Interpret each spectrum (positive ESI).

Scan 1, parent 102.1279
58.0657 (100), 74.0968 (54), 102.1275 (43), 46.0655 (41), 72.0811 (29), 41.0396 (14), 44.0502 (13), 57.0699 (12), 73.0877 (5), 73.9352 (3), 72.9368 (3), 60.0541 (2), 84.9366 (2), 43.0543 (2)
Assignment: The ion is C6H16N+. Class: Organonitrogen compounds. Estimated probability 1.00.
Annotated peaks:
- 102.1275 precursor
- 74.0968 C4H12N+
- 72.0811 C4H10N+
- 58.0657 C3H8N+
- 57.0699 C4H9+
- 46.0655 C2H8N+
- 44.0502 C2H6N+

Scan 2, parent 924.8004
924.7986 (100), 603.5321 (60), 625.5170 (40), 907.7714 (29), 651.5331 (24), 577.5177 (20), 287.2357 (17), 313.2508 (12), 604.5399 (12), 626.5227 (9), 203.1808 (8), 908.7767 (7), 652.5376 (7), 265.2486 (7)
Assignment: triacylglycerol; TG 56:6; C59H102O6; [M+NH4]+.
Annotated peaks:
- 924.7986 precursor
- 907.7714 C59H103O6+
- 651.5331 C43H71O4+
- 625.5170 C41H69O4+
- 604.5399 C39H72O4+•
- 603.5321 C39H71O4+
- 577.5177 C37H69O4+
- 313.2508 C22H33O+
- 287.2357 C20H31O+

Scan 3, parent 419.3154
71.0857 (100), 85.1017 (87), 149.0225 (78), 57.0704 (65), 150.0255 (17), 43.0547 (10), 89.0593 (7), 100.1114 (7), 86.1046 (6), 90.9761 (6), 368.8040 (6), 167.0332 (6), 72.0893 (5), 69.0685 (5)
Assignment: Bis(3,5,5-trimethylhexyl) phthalate, C26H42O4, [M+H]+, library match (level 2). SMILES CC(CCOC(=O)c1ccccc1C(=O)OCCC(C)CC(C)(C)C)CC(C)(C)C Ambiguous: Maxacalcitol (C=C1C(=CC=C2CCCC3(C)C2CCC3C(C)OCCC(C)(C)O)CC(O)CC1O) fits too.
Annotated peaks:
- 167.0332 C8H7O4+
- 149.0225 C8H5O3+
- 85.1017 C6H13+
- 71.0857 C5H11+
- 57.0704 C4H9+
- 43.0547 C3H7+

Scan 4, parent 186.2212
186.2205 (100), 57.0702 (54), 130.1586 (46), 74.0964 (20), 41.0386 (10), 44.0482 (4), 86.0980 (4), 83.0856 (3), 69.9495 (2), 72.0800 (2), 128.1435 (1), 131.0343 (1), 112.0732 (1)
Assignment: The ion is C12H28N+. Class: Organonitrogen compounds. Estimated probability 1.00.
Annotated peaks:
- 186.2205 precursor
- 130.1586 C8H20N+
- 83.0856 C6H11+
- 74.0964 C4H12N+
- 57.0702 C4H9+
- 41.0386 C3H5+

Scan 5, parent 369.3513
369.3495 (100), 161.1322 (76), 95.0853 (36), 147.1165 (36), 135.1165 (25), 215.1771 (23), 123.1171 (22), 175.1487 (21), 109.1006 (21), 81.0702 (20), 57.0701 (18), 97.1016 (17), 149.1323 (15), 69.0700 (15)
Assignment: The ion is C27H45+. Class: Steroids and steroid derivatives. Estimated probability 1.00.
Annotated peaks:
- 369.3495 precursor
- 161.1322 C12H17+
- 149.1323 C11H17+
- 147.1165 C11H15+
- 135.1165 C10H15+
- 123.1171 C9H15+
- 109.1006 C8H13+
- 97.1016 C7H13+
- 95.0853 C7H11+
- 81.0702 C6H9+
- 69.0700 C5H9+
- 57.0701 C4H9+

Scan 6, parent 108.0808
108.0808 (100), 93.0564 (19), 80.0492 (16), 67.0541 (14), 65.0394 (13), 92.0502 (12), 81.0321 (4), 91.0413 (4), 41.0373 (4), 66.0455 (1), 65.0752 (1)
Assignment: Tentative: 2,6-Dimethylpyridine (C7H9N, [M+H]+), Cc1cccc(C)n1, or a close isomer. Alternative with the same formula: 3,5-Dimethylpyridine (Cc1cncc(C)c1).
Annotated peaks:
- 108.0808 precursor
- 93.0564 C6H7N+•
- 92.0502 C6H6N+
- 80.0492 C5H6N+
- 67.0541 C5H7+
- 65.0394 C5H5+

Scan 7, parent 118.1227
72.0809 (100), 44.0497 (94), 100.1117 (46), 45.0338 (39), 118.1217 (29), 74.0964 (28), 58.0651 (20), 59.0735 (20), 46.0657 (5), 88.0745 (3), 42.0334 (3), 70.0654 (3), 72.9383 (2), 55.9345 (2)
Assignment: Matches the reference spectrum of N,N-Diethylethanolamine. Formula C6H15NO, ion [M+H]+, structure CCN(CC)CCO.
Annotated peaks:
- 118.1217 precursor
- 100.1117 C6H14N+
- 74.0964 C4H12N+
- 72.0809 C4H10N+
- 70.0654 C4H8N+
- 58.0651 C3H8N+
- 46.0657 C2H8N+
- 45.0338 C2H5O+
- 44.0497 C2H6N+

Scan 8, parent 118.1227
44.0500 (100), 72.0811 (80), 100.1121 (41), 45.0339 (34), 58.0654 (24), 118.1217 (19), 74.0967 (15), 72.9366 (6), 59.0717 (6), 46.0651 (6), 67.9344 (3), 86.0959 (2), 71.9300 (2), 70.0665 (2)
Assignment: [M+H]+, C6H15NO, CCN(CC)CCO, N,N-Diethylethanolamine [level 2].
Annotated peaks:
- 118.1217 precursor
- 100.1121 C6H14N+
- 74.0967 C4H12N+
- 72.0811 C4H10N+
- 58.0654 C3H8N+
- 46.0651 C2H8N+
- 45.0339 C2H5O+
- 44.0500 C2H6N+

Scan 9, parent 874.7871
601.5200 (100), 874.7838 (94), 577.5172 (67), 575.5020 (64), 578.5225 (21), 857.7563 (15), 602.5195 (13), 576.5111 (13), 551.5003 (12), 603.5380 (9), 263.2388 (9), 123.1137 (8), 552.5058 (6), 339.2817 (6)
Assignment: [M+NH4]+ of TG 52:3, C55H100O6 (rule-based lipid annotation).
Annotated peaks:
- 874.7838 precursor
- 857.7563 C55H101O6+
- 601.5200 C39H69O4+
- 577.5172 C37H69O4+
- 576.5111 C37H68O4+•
- 575.5020 C37H67O4+
- 551.5003 C35H67O4+

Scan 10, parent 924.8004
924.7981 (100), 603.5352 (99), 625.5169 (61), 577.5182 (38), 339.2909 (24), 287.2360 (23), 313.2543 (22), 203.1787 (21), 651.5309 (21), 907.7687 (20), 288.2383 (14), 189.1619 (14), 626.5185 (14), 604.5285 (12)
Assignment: The ion is C59H106NO6+. Estimated probability 1.00.
Annotated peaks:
- 924.7981 precursor
- 907.7687 C59H103O6+
- 651.5309 C43H71O4+
- 625.5169 C41H69O4+
- 604.5285 C38H70NO4+
- 603.5352 C39H71O4+
- 577.5182 C37H69O4+
- 339.2909 C24H37N+•
- 287.2360 C20H31O+
- 203.1787 C15H23+

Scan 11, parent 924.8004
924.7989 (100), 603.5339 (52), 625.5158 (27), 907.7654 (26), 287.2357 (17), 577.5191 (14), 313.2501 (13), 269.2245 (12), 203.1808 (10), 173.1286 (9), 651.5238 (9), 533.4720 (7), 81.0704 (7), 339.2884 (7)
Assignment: [M+NH4]+ of TG 56:6, C59H102O6 (rule-based lipid annotation).
Annotated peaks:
- 924.7989 precursor
- 651.5238 C42H69NO4+•
- 625.5158 C41H69O4+
- 603.5339 C39H71O4+
- 577.5191 C37H69O4+
- 533.4720 C38H61O+
- 339.2884 C21H39O3+
- 287.2357 C20H31O+
- 269.2245 C20H29+
- 81.0704 C6H9+

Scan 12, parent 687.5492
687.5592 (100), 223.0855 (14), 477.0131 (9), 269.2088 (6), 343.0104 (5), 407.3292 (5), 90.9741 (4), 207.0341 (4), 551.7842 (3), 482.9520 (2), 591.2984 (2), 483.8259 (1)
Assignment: No confident match or formula.

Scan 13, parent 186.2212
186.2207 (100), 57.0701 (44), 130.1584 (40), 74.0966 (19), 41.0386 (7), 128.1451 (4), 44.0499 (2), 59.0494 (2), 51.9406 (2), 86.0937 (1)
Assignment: The ion is C12H28N+. Class: Organonitrogen compounds. Estimated probability 1.00.
Annotated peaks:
- 186.2207 precursor
- 130.1584 C8H20N+
- 74.0966 C4H12N+
- 57.0701 C4H9+
- 44.0499 C2H6N+
- 41.0386 C3H5+

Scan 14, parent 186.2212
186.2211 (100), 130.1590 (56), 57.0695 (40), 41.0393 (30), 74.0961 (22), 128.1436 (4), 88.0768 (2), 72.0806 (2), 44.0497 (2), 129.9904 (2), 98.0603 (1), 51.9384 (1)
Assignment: Putatively Tributylamine (C12H27N, [M+H]+): CCCCN(CCCC)CCCC Stereochemistry is not determined.
Annotated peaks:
- 186.2211 precursor
- 130.1590 C8H20N+
- 128.1436 C8H18N+
- 74.0961 C4H12N+
- 72.0806 C4H10N+
- 57.0695 C4H9+

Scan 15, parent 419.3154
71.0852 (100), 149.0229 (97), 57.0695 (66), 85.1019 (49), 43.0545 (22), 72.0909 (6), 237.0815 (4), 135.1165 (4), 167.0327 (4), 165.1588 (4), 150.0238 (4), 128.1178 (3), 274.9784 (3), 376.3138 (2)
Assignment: [M+H]+ of Bis(3,5,5-trimethylhexyl) phthalate (C26H42O4); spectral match. O=C(OCCC(C)CC(C)(C)C)c1ccccc1C(=O)OCCC(C)CC(C)(C)C Stereochemistry is not determined.
Annotated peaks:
- 167.0327 C8H7O4+
- 149.0229 C8H5O3+
- 85.1019 C6H13+
- 71.0852 C5H11+
- 57.0695 C4H9+
- 43.0545 C3H7+

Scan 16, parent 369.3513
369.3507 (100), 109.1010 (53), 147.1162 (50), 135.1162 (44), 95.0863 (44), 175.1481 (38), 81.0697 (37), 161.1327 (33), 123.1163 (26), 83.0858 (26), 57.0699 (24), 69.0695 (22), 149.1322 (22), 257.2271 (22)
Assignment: The ion is C27H45+. Class: Steroids and steroid derivatives. Estimated probability 1.00.
Annotated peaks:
- 369.3507 precursor
- 257.2271 C19H29+
- 175.1481 C13H19+
- 161.1327 C12H17+
- 149.1322 C11H17+
- 147.1162 C11H15+
- 135.1162 C10H15+
- 123.1163 C9H15+
- 109.1010 C8H13+
- 95.0863 C7H11+
- 83.0858 C6H11+
- 81.0697 C6H9+
- 69.0695 C5H9+
- 57.0699 C4H9+

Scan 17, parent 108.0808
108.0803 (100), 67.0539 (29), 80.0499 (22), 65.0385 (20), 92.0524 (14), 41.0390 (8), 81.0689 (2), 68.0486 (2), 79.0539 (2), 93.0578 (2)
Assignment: Level 3: C7H9N | [M+H]+ | 2,6-Dimethylpyridine or isomer | Cc1cccc(C)n1 Alternative with the same formula: 3,5-Dimethylpyridine (Cc1cncc(C)c1).
Annotated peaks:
- 108.0803 precursor
- 80.0499 C5H6N+
- 79.0539 C6H7+
- 67.0539 C5H7+
- 65.0385 C5H5+
- 41.0390 C3H5+

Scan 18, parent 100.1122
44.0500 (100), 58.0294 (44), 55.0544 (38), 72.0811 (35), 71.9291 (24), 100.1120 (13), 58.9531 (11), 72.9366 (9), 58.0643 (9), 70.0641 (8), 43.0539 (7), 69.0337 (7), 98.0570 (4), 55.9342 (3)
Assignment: Ion C6H14N+, likely [M+H]+ of C6H13N; structure open. Estimated probability 0.97.
Annotated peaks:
- 100.1120 precursor
- 72.0811 C4H10N+
- 70.0641 C4H8N+
- 58.0643 C3H8N+
- 55.0544 C4H7+
- 44.0500 C2H6N+
- 43.0539 C3H7+
Chance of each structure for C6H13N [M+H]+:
- 0.13 CC1CCCCN1
- 0.06 Cyclohexylamine, NC1CCCCC1
- 0.03 2,5-dimethylpyrrolidine, CC1CCC(C)N1
- 0.78 none of these

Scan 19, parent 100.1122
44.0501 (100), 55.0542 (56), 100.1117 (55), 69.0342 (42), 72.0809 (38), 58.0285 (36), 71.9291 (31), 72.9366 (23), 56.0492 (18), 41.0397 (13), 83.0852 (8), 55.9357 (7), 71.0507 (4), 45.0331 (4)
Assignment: Ion C6H14N+, likely [M+H]+ of C6H13N; structure open. Estimated probability 0.97.
Annotated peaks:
- 100.1117 precursor
- 83.0852 C6H11+
- 72.0809 C4H10N+
- 56.0492 C3H6N+
- 55.0542 C4H7+
- 44.0501 C2H6N+
Chance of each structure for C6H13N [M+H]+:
- 0.13 CC1CCCCN1
- 0.06 Cyclohexylamine, NC1CCCCC1
- 0.03 2,5-dimethylpyrrolidine, CC1CCC(C)N1
- 0.78 none of these

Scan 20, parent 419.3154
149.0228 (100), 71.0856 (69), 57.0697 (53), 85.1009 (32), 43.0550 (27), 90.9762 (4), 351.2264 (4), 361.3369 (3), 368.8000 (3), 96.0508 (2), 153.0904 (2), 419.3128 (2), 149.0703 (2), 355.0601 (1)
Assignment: [M+H]+, C26H42O4, CC(CCOC(=O)c1ccccc1C(=O)OCCC(C)CC(C)(C)C)CC(C)(C)C, Bis(3,5,5-trimethylhexyl) phthalate [level 2] A positional isomer or stereoisomer could give the same spectrum.
Annotated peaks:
- 419.3128 precursor
- 149.0228 C8H5O3+
- 85.1009 C6H13+
- 71.0856 C5H11+
- 57.0697 C4H9+
- 43.0550 C3H7+

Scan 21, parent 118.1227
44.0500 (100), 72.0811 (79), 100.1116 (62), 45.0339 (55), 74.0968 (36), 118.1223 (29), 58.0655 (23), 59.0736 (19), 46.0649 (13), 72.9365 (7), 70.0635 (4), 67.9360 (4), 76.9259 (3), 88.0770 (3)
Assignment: [M+H]+ of N,N-Diethylethanolamine (C6H15NO); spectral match. CCN(CC)CCO.
Annotated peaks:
- 118.1223 precursor
- 100.1116 C6H14N+
- 74.0968 C4H12N+
- 72.0811 C4H10N+
- 58.0655 C3H8N+
- 46.0649 C2H8N+
- 45.0339 C2H5O+
- 44.0500 C2H6N+

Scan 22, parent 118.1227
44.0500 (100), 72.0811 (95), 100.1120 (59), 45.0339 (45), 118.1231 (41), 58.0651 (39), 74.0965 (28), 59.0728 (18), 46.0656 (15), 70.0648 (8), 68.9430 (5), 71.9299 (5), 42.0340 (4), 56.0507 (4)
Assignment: [M+H]+ of N,N-Diethylethanolamine (C6H15NO); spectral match. CCN(CC)CCO.
Annotated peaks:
- 118.1231 precursor
- 100.1120 C6H14N+
- 74.0965 C4H12N+
- 72.0811 C4H10N+
- 70.0648 C4H8N+
- 58.0651 C3H8N+
- 46.0656 C2H8N+
- 45.0339 C2H5O+
- 44.0500 C2H6N+

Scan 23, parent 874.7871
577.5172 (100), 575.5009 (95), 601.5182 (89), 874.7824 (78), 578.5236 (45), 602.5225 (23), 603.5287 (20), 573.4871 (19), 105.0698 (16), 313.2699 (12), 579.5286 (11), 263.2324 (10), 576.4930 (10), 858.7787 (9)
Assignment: [M+NH4]+ of TG 52:3, C55H100O6 (rule-based lipid annotation).
Annotated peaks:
- 874.7824 precursor
- 601.5182 C39H69O4+
- 577.5172 C37H69O4+
- 575.5009 C37H67O4+
- 573.4871 C37H65O4+
- 105.0698 C8H9+

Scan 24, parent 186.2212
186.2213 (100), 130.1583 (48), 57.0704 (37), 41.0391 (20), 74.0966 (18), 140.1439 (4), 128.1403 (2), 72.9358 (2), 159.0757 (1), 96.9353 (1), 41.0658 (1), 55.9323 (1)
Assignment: The ion is C12H28N+. Estimated probability 1.00.
Annotated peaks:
- 186.2213 precursor
- 130.1583 C8H20N+
- 74.0966 C4H12N+
- 57.0704 C4H9+
- 41.0391 C3H5+

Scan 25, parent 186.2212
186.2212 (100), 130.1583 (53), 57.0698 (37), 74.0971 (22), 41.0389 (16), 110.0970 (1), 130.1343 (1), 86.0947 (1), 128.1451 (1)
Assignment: Tributylamine, C12H27N, [M+H]+, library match (level 2). SMILES CCCCN(CCCC)CCCC.
Annotated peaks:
- 186.2212 precursor
- 130.1583 C8H20N+
- 74.0971 C4H12N+
- 57.0698 C4H9+

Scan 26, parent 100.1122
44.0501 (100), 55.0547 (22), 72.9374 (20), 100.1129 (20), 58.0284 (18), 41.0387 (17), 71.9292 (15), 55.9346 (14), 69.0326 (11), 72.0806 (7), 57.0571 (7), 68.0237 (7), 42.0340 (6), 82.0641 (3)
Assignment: Ion C6H14N+, likely [M+H]+ of C6H13N; structure open. Estimated probability 0.96.
Annotated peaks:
- 100.1129 precursor
- 72.0806 C4H10N+
- 55.0547 C4H7+
- 44.0501 C2H6N+
- 42.0340 C2H4N+
- 41.0387 C3H5+
Chance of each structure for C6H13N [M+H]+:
- 0.13 CC1CCCCN1
- 0.06 Cyclohexylamine, NC1CCCCC1
- 0.03 2,5-dimethylpyrrolidine, CC1CCC(C)N1
- 0.78 none of these

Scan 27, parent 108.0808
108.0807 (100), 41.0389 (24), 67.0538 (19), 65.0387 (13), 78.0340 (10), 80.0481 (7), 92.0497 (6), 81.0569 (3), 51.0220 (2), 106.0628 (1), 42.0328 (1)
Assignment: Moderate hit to 2,6-Dimethylpyridine, Cc1cccc(C)n1; C7H9N as [M+H]+. The formula is firmer than the structure.
Annotated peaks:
- 108.0807 precursor
- 92.0497 C6H6N+
- 67.0538 C5H7+
- 65.0387 C5H5+
- 42.0328 C2H4N+
- 41.0389 C3H5+

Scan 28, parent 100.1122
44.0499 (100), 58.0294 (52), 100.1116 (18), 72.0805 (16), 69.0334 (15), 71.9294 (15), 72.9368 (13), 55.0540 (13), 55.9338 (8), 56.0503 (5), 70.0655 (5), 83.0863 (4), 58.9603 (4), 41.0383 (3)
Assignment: Ion C6H14N+, likely [M+H]+ of C6H13N; structure open. Estimated probability 0.97.
Annotated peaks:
- 100.1116 precursor
- 72.0805 C4H10N+
- 70.0655 C4H8N+
- 56.0503 C3H6N+
- 55.0540 C4H7+
- 44.0499 C2H6N+
Chance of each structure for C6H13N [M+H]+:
- 0.13 CC1CCCCN1
- 0.06 Cyclohexylamine, NC1CCCCC1
- 0.03 2,5-dimethylpyrrolidine, CC1CCC(C)N1
- 0.78 none of these

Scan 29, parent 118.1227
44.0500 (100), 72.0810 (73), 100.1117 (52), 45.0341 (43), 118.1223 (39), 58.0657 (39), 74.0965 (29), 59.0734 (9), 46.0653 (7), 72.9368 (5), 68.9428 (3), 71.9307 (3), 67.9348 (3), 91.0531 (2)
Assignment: Putatively N,N-Diethylethanolamine (C6H15NO, [M+H]+): CCN(CC)CCO Isomers are not excluded.
Annotated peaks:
- 118.1223 precursor
- 100.1117 C6H14N+
- 74.0965 C4H12N+
- 72.0810 C4H10N+
- 58.0657 C3H8N+
- 46.0653 C2H8N+
- 45.0341 C2H5O+
- 44.0500 C2H6N+

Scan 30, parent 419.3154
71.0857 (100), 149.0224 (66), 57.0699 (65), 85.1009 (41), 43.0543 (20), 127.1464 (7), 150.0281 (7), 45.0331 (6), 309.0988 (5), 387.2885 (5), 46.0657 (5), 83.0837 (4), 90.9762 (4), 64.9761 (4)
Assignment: [M+H]+ of Bis(3,5,5-trimethylhexyl) phthalate (C26H42O4); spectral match. CC(CCOC(=O)c1ccccc1C(=O)OCCC(C)CC(C)(C)C)CC(C)(C)C No standard was run, so an isomer is possible.
Annotated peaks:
- 149.0224 C8H5O3+
- 85.1009 C6H13+
- 71.0857 C5H11+
- 57.0699 C4H9+
- 43.0543 C3H7+

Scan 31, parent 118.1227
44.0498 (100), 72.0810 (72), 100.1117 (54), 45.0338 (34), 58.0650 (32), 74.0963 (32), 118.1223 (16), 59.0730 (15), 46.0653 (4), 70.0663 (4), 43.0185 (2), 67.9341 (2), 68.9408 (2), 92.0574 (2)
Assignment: N,N-Diethylethanolamine, C6H15NO, [M+H]+, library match (level 2). SMILES CCN(CC)CCO.
Annotated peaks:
- 118.1223 precursor
- 100.1117 C6H14N+
- 74.0963 C4H12N+
- 72.0810 C4H10N+
- 58.0650 C3H8N+
- 46.0653 C2H8N+
- 45.0338 C2H5O+
- 44.0498 C2H6N+

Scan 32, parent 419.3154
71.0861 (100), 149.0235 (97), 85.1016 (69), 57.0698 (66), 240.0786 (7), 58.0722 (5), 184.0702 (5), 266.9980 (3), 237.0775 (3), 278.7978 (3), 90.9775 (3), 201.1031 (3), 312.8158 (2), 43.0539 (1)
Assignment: Formula only (level 4): C26H42O4, [M+H]+.
Annotated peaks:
- 149.0235 C8H5O3+
- 85.1016 C6H13+
- 71.0861 C5H11+
- 57.0698 C4H9+

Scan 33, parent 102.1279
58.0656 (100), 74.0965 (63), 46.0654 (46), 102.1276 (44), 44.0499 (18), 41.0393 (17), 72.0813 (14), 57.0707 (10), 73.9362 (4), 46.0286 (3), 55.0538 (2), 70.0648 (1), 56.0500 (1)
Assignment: The ion is C6H16N+. Class: Organonitrogen compounds. Estimated probability 1.00.
Annotated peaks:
- 102.1276 precursor
- 74.0965 C4H12N+
- 72.0813 C4H10N+
- 58.0656 C3H8N+
- 57.0707 C4H9+
- 46.0654 C2H8N+
- 44.0499 C2H6N+
- 41.0393 C3H5+

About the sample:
Organism: Homo sapiens
Acquired on: 6545 Q-TOF LC/MS
Dataset: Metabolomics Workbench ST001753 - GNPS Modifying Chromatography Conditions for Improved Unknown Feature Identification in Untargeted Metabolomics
